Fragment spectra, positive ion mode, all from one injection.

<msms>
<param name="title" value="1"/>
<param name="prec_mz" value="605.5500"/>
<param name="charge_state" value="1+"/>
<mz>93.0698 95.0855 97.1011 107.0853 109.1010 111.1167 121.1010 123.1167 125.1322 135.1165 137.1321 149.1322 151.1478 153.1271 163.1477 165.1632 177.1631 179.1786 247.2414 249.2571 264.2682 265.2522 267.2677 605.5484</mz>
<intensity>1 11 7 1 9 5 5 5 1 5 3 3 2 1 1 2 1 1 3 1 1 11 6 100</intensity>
<ann>"C7H9+" "C7H11+" "C7H13+" "C8H11+" "C8H13+" "C8H15+" "C9H13+" "C9H15+" "C9H17+" "C10H15+" "C10H17+" "C11H17+" "C11H19+" "C10H17O+" "C12H19+" "C12H21+" "C13H21+" "C13H23+" "C18H31+" "C18H33+" "" "C18H33O+" "C18H35O+" "precursor"</ann>
</msms>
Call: The ion is C39H73O4+. Class: Glycerolipids. Estimated probability 0.96. Eluted at 59.0 min.

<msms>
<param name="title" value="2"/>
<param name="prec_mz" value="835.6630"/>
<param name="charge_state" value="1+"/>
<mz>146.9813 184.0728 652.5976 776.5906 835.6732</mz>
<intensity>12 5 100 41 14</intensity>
<ann>"C2H5NaO4P+" "" "" "C44H84NNaO6P+" "precursor"</ann>
</msms>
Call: [M+Na]+ of SM 42:2;O2, C47H93N2O6P. Estimated probability 0.94. Eluted at 61.7 min.

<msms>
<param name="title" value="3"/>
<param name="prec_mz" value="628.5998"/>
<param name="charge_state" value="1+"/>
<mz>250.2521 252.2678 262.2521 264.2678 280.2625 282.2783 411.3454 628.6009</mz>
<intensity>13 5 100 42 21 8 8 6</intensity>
<ann>"C17H32N+" "C17H34N+" "C18H32N+" "C18H34N+" "C18H34NO+" "C18H36NO+" "" "precursor"</ann>
</msms>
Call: Cer 42:3;O2, C42H79NO3, [M+H-H2O]+; ceramide by its class-specific fragments. Only the total of carbons and double bonds is known. Eluted at 62.0 min.

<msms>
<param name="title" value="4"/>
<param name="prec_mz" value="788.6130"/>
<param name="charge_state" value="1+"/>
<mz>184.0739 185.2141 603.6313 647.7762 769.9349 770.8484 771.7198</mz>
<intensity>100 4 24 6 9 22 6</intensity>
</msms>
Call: Lipid: PC 36:1 (C44H86NO8P, [M+H]+). Eluted at 63.8 min.

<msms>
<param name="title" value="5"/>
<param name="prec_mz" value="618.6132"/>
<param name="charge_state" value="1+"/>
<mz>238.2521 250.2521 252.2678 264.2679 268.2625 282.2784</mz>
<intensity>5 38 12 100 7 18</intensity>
<ann>"C16H32N+" "C17H32N+" "C17H34N+" "C18H34N+" "C17H34NO+" "C18H36NO+"</ann>
</msms>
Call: Level 3: Cer 41:1;O2 | C41H81NO3 | [M+H-H2O]+. Only the total of carbons and double bonds is known. Eluted at 64.6 min.

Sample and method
Organism: Homo sapiens
Mass spectrometer: LTQ Orbitrap Velos
Preparation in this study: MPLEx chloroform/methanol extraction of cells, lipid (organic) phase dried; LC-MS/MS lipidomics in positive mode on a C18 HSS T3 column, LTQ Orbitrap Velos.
Study design: Lipidomics of primary human lung fibroblasts infected with recombinant MERS coronavirus (icMERS-CoV) or mock-infected, sampled over a 0 to 48 h time course. The design aims to capture host lipid responses to infection.
Sample: treatment: icMERS-CoV infection; time: 36 h; material: primary lung fibroblasts; method: lipidomics LC-MS/MS, HSST3 column, positive mode
Title: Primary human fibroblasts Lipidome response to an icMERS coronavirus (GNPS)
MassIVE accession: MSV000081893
